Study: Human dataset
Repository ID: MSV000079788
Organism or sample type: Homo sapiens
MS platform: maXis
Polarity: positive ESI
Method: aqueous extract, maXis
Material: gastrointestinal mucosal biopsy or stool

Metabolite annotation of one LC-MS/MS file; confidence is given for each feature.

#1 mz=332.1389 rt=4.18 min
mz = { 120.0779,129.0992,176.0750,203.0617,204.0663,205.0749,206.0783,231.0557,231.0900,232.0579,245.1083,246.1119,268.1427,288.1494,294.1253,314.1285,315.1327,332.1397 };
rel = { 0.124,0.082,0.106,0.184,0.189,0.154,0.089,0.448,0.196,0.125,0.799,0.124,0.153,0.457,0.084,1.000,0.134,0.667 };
assignment = ["","","","C11H8FN2O+ (loss of C6H11NO2)","C14H8N2+•","","","C12H8FN2O2+ (loss of C5H11NO)","","","C14H14FN2O+ (loss of C3H5NO2)","","","C16H19FN3O+ (loss of CO2)","C14H17FN3O3+ (loss of C3H2)","C17H17FN3O2+ (loss of H2O)","","C17H19FN3O3+ (precursor)"]
Interpretation: Composition C17H19FN3O3+; not identified further. Class: Quinolines and derivatives.

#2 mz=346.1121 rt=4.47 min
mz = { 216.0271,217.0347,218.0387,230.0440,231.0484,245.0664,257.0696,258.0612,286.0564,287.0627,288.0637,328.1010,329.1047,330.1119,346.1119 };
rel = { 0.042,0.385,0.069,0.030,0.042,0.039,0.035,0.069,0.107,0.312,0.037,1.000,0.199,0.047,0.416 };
assignment = ["C11H6NO4+ (loss of C3H14O5)","C8H9O7+ (loss of C6H11NO2)","","","C9H11O7+ (loss of C5H9NO2)","","","C10H12NO7+ (loss of C4H8O2)","C11H12NO8+ (loss of C3H8O)","C11H13NO8+•","","C14H18NO8+ (loss of H2O)","","","C14H20NO9+ (precursor)"]
Interpretation: Ion C14H20NO9+; neutral C14H19NO9, RDBE 6; structure open.

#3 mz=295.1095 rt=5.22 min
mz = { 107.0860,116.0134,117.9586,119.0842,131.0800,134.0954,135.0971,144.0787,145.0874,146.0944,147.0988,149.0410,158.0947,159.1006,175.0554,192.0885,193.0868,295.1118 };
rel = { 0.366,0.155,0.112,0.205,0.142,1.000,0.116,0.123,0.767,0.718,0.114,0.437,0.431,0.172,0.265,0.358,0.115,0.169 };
assignment = ["C8H11+ (loss of C6H8N2O3S)","","C2NO3S+ (loss of C12H19N)","C9H11+ (loss of C5H8N2O3S)","C5H11N2O2+ (loss of C9H8OS)","C9H12N+ (loss of C5H7NO3S)","","","C10H11N+•","","","C9H9S+ (loss of C5H10N2O3)","C11H12N+ (loss of C3H7NO3S)","","C11H11S+ (loss of C3H8N2O3)","C10H12N2O2+•","","C14H19N2O3S+ (precursor)"]
Interpretation: Ion C14H19N2O3S+, likely [M+H]+ of C14H18N2O3S; structure open.

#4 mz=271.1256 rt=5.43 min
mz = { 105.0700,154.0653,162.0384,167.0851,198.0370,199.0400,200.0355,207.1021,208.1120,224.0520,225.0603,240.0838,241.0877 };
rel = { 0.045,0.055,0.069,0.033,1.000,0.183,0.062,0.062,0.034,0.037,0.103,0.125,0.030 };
assignment = ["C8H9+ (loss of C8H10N2S)","C11H8N+ (loss of C5H11NS)","","","C12H8NS+ (loss of C4H11N)","","","","","","C14H11NS+•","C15H14NS+ (loss of CH5N)",""]
Interpretation: Best ion formula, uncertain: C16H19N2S+.

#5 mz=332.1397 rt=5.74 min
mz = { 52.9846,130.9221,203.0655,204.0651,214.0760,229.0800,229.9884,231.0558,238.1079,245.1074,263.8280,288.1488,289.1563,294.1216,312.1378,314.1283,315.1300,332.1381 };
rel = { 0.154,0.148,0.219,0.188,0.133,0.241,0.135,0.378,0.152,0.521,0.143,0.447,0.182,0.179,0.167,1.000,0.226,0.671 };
assignment = ["","","","C11H10NO3+ (loss of C6H9FN2)","C12H9FN3+ (loss of C5H10O3)","","","C12H8FN2O2+ (loss of C5H11NO)","C15H14N2O+•","","","C16H19FN3O+ (loss of CO2)","","","","C17H17FN3O2+ (loss of H2O)","","C17H19FN3O3+ (precursor)"]
Interpretation: Ion C17H19FN3O3+, likely [M+H]+ of C17H18FN3O3; structure open. Class: Quinolines and derivatives.

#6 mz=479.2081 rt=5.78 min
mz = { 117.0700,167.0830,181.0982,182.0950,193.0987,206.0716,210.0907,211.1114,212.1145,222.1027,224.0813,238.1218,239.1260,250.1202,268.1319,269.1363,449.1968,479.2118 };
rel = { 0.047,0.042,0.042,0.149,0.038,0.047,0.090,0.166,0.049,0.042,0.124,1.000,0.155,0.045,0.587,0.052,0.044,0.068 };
assignment = ["C9H9+","C7H16ClO2+","C8H18ClO2+","C13H12N+","","C12H13ClN+","C14H12NO+","C15H15O+","","C13H17ClN+","C12H15ClNO+","C16H16NO+","","","C17H18NO2+","","C27H30ClN2O2+ (loss of CH2O)","C28H32ClN2O3+ (precursor)"]
Interpretation: Ion C28H32ClN2O3+, likely [M+H]+ of C28H31ClN2O3; structure open. Class: Benzene and substituted derivatives.

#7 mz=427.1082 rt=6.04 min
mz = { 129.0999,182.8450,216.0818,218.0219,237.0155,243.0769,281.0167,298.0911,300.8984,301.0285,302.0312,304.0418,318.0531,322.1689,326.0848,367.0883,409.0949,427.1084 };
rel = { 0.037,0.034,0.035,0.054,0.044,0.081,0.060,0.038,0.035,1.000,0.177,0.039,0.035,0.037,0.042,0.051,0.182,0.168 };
assignment = ["","","","","","","","","","","","","","","C13H11F3N5O2+ (loss of C2H3N3O2)","","C15H12F3N8O3+ (loss of H2O)","C15H14F3N8O4+ (precursor)"]
Interpretation: Best formula C15H13F3N8O4 as [M+H]+; not identified further.

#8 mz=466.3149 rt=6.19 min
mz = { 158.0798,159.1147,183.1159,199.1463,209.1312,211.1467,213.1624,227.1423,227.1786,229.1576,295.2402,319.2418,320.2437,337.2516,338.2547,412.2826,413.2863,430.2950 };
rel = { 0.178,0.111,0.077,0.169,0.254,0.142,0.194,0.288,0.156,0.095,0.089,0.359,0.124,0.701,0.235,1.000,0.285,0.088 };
assignment = ["C7H12NO3+","","C14H15+","C15H19+","C16H17+","C16H19+","C16H21+","C16H19O+","C17H23+","C16H21O+","","C24H31+ (loss of C2H13NO6)","","C24H33O+ (loss of C2H11NO5)","","C26H38NO3+ (loss of 3 H2O)","",""]
Interpretation: C26H43NO6, [M+H]+: glycocholic acid or an isomer (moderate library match). CC(CCC(O)=NCC(=O)O)C1CCC2C3C(O)CC4CC(O)CCC4(C)C3CC(O)C12C Could also be glycohyocholic acid (CC(CCC(=O)NCC(=O)O)C1CCC2C3C(O)C(O)C4CC(O)CCC4(C)C3CCC12C).

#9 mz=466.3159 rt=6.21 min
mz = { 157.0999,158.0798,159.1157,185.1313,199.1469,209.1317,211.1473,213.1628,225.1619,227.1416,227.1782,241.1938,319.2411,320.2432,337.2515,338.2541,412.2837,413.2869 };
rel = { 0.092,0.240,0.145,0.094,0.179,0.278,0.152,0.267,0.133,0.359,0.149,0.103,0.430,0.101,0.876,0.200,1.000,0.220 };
assignment = ["C12H13+","C7H12NO3+","C12H15+","C14H17+","C15H19+","C16H17+","C16H19+","C16H21+","C17H21+","C16H19O+","C17H23+","C18H25+","C24H31+ (loss of C2H13NO6)","","C24H33O+ (loss of C2H11NO5)","","C26H38NO3+ (loss of 3 H2O)",""]
Interpretation: glycocholic acid, C26H43NO6, [M+H]+, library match (level 2). SMILES CC(CCC(O)=NCC(=O)O)C1CCC2C3C(O)CC4CC(O)CCC4(C)C3CC(O)C12C

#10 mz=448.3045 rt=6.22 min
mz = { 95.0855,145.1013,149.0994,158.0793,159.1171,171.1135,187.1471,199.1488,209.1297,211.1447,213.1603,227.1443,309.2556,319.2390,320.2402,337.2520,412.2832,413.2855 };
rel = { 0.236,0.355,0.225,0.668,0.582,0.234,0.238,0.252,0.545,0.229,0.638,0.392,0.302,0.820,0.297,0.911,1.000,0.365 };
assignment = ["C7H11+","C11H13+","","C7H12NO3+","C12H15+","","C14H19+","","","","","","C23H33+ (loss of C3H9NO5)","C24H31+ (loss of C2H11NO5)","","C24H33O+ (loss of C2H9NO4)","C26H38NO3+ (loss of 2 H2O)",""]
Interpretation: Composition C26H42NO5+; not identified further.

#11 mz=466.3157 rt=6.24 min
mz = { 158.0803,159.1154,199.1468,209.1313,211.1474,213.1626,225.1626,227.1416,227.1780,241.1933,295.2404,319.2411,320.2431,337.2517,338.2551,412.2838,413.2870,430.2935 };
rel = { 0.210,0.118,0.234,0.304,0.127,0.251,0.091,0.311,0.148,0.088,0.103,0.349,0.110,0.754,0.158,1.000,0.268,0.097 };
assignment = ["C7H12NO3+","C12H15+","C15H19+","C16H17+","C16H19+","C16H21+","C17H21+","C16H19O+","C17H23+","C18H25+","","C24H31+ (loss of C2H13NO6)","","C24H33O+ (loss of C2H11NO5)","","C26H38NO3+ (loss of 3 H2O)","",""]
Interpretation: C26H43NO6, seen as [M+H]+. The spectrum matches glycocholic acid, CC(CCC(O)=NCC(=O)O)C1CCC2C3C(O)CC4CC(O)CCC4(C)C3CC(O)C12C (MSI level 2).

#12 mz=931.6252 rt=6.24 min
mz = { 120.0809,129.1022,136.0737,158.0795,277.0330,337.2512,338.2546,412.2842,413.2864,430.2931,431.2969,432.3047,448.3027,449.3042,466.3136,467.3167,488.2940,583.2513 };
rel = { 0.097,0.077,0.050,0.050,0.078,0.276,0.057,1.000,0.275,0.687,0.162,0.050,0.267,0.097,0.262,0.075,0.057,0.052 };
assignment = ["","","","C7H12NO3+","C13H9O7+","C24H33O+","","C26H38NO3+","","C26H40NO4+","","","C26H42NO5+","","C26H44NO6+","","C35H38NO+",""]
Interpretation: Composition C52H87N2O12+; not identified further. Class: Steroids and steroid derivatives.
Candidates for C26H43NO6 [2M+H]+, with the chance of each: glycocholic acid, CC(CCC(=O)NCC(=O)O)C1CCC2C3C(O)CC4CC(O)CCC4(C)C3CC(O)C12C 0.30 | not listed 0.70

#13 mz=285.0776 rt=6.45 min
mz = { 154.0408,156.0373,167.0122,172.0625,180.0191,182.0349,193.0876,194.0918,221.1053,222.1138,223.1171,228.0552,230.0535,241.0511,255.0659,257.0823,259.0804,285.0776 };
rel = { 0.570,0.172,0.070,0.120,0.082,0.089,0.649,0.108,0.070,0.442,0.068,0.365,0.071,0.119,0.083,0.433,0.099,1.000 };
assignment = ["C8H9ClN+ (loss of C8H5NO)","","C8H6ClNO+•","C10H8N2O+•","C9H7ClNO+ (loss of C7H7N)","C9H9ClNO+ (loss of C7H5N)","C14H11N+•","","C15H13N2+ (loss of CHClO)","C15H14N2+•","","C14H11ClN+ (loss of C2H3NO)","","C14H10ClN2+ (loss of C2H4O)","C15H12ClN2+ (loss of CH2O)","C15H14ClN2+ (loss of CO)","","C16H14ClN2O+ (precursor)"]
Interpretation: Ion C16H14ClN2O+, likely [M+H]+ of C16H13ClN2O; structure open. Class: Benzodiazepines.

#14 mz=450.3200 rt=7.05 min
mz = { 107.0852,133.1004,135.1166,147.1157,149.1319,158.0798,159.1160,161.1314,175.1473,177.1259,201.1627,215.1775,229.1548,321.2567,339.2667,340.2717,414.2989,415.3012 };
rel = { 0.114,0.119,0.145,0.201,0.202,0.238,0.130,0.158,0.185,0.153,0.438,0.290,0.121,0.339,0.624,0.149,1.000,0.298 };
assignment = ["C8H11+","C10H13+","C10H15+","C11H15+","C11H17+","C7H12NO3+","C12H15+","C12H17+","C13H19+","C12H17O+","C15H21+","C16H23+","","C24H33+ (loss of C2H11NO5)","C24H35O+ (loss of C2H9NO4)","","C26H40NO3+ (loss of 2 H2O)",""]
Interpretation: [M+H]+ of C26H43NO5: Glycoursodeoxycholic acid, CC(CCC(=O)NCC(=O)O)C1CCC2C3C(O)CC4CC(O)CCC4(C)C3CCC12C, or an isomer much like it. Class: Steroids and steroid derivatives.
Candidates for C26H43NO5 [M+H]+, with the chance of each: Glycoursodeoxycholic acid, CC(CCC(=O)NCC(=O)O)C1CCC2C3C(O)CC4CC(O)CCC4(C)C3CCC12C 0.45 | glycodeoxycholic acid, CC(CCC(=O)NCC(=O)O)C1CCC2C3CCC4CC(O)CCC4(C)C3CC(O)C12C 0.03 | not listed 0.52

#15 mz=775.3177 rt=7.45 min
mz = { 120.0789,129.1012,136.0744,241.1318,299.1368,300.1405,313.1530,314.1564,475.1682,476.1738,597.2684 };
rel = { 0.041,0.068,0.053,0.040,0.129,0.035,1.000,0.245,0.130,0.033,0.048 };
assignment = ["","","C8H10NO+","","C17H19N2O3+","","C18H21N2O3+","","C23H27N2O9+","",""]
Interpretation: Ion C40H47N4O12+, likely [M+H]+ of C40H46N4O12; structure open. Class: Tetrapyrroles and derivatives.

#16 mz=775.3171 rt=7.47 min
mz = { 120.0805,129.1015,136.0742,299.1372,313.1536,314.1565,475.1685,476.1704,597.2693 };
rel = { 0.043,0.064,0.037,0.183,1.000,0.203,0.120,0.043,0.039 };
assignment = ["","","","C17H19N2O3+","C18H21N2O3+","","C23H27N2O9+","",""]
Interpretation: Ion C40H47N4O12+, likely [M+H]+ of C40H46N4O12; structure open.

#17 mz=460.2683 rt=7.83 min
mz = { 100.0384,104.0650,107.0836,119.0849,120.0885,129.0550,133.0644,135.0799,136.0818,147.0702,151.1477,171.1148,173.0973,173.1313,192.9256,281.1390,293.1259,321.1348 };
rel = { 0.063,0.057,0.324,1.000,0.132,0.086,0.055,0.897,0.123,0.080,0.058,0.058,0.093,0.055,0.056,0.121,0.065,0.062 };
assignment = ["","","","C9H11+","","C6H9O3+","C9H9O+","C9H11O+","","","C11H19+","C13H15+","","C13H17+","","C18H19NO2+•","",""]
Interpretation: Composition C26H38NO6+; not identified further.

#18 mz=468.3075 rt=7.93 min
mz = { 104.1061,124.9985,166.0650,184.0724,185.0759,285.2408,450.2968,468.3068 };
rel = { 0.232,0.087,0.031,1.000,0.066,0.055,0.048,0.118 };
assignment = ["C5H14NO+","C2H6O4P+","","C5H15NO4P+","","C17H33O3+ (loss of C5H14NO4P)","C22H45NO6P+ (loss of H2O)","C22H47NO7P+ (precursor)"]
Interpretation: lysophosphatidylcholine; LPC 14:0; C22H46NO7P; [M+H]+.

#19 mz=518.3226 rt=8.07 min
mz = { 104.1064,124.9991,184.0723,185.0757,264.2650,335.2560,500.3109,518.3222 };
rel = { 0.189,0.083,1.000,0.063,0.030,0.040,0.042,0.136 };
assignment = ["C5H14NO+","C2H6O4P+","C5H15NO4P+","","","C21H35O3+ (loss of C5H14NO4P)","C26H47NO6P+ (loss of H2O)","C26H49NO7P+ (precursor)"]
Interpretation: lysophosphatidylcholine; LPC 18:3; C26H48NO7P; [M+H]+.

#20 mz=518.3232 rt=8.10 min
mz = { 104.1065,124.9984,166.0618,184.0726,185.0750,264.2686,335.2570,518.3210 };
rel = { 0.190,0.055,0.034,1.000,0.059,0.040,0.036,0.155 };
assignment = ["C5H14NO+","C2H6O4P+","","C5H15NO4P+","","C18H34N+","","C26H49NO7P+ (precursor)"]
Interpretation: Lipid: LPC 18:3 (C26H48NO7P, [M+H]+).

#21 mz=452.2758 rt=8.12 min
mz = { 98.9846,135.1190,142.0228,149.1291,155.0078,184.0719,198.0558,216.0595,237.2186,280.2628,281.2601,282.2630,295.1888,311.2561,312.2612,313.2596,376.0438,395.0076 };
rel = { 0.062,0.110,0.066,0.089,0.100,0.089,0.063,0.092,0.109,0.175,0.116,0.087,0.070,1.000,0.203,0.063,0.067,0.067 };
assignment = ["H4O4P+","","","","","C5H15NO4P+","","","C16H29O+","C18H34NO+ (loss of C3H9O6P)","","","","C19H35O3+ (loss of C2H8NO4P)","","","",""]
Interpretation: Composition C21H43NO7P+; not identified further. Class: Glycerophospholipids.

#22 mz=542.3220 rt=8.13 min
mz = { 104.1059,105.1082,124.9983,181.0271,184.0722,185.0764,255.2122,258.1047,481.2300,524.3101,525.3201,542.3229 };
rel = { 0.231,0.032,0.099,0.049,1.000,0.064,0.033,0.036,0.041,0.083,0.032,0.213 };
assignment = ["C5H14NO+","","C2H6O4P+","","C5H15NO4P+","","","","","C28H47NO6P+ (loss of H2O)","","C28H49NO7P+ (precursor)"]
Interpretation: lysophosphatidylcholine; LPC 20:5; C28H48NO7P; [M+H]+. The chain is known only by its carbons and double bonds.

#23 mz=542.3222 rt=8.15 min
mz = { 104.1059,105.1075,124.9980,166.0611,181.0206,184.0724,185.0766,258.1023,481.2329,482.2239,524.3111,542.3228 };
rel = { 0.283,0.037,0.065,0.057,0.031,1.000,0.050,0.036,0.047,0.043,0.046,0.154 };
assignment = ["C5H14NO+","","C2H6O4P+","C5H13NO3P+","","C5H15NO4P+","","","","","C28H47NO6P+ (loss of H2O)","C28H49NO7P+ (precursor)"]
Interpretation: lysophosphatidylcholine; LPC 20:5; C28H48NO7P; [M+H]+.

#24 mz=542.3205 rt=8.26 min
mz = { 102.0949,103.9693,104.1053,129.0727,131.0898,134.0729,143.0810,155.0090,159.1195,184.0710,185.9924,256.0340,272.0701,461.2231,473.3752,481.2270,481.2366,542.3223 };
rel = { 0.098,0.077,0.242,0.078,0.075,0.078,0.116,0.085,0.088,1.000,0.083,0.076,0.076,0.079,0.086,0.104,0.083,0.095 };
assignment = ["","","C5H14NO+","","","","","C3H8O5P+","","C5H15NO4P+","","C10H11NO5P+","","","","","","C28H49NO7P+ (precursor)"]
Interpretation: [M+H]+ of LPC 20:5, C28H48NO7P (rule-based lipid annotation).

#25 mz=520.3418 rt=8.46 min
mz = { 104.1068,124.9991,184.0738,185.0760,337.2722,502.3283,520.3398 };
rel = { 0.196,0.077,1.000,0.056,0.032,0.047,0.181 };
assignment = ["C5H14NO+","C2H6O4P+","C12H10NO+","","","C26H49NO6P+ (loss of H2O)","C26H51NO7P+ (precursor)"]
Interpretation: lysophosphatidylcholine; LPC 18:2; C26H50NO7P; [M+H]+.

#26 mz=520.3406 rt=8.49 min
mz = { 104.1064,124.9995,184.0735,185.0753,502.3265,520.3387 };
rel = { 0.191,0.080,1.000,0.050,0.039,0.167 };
assignment = ["C5H14NO+","C2H6O4P+","","","","C26H51NO7P+ (precursor)"]
Interpretation: Fragments are those of a lysophosphatidylcholine. Mass fits LPC 18:2, C26H50NO7P, as [M+H]+.

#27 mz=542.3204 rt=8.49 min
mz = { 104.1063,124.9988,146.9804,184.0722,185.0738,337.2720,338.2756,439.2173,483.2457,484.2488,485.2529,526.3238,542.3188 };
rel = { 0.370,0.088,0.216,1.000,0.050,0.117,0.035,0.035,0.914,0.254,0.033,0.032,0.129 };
assignment = ["C5H14NO+","","C2H5NaO4P+","","","","","","C23H41NaO7P+ (loss of C3H9N)","","","","C26H50NNaO7P+ (precursor)"]
Interpretation: Composition C26H50NNaO7P+; not identified further. Class: Glycerophospholipids.

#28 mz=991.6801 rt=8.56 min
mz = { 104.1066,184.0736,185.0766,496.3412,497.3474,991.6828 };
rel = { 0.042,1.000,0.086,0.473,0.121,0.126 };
assignment = ["C5H14NO+","","","","",""]
Interpretation: Composition C48H101N2O14P2+; not identified further.

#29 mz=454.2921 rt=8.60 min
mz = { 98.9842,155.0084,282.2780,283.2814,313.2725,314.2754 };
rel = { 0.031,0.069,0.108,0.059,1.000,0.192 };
assignment = ["","C3H8O5P+","C18H36NO+ (loss of C3H9O6P)","","C19H37O3+ (loss of C2H8NO4P)",""]
Interpretation: Level 3: LPE 16:0 | C21H44NO7P | [M+H]+. Branching and the place of the chain on the backbone are not determined.
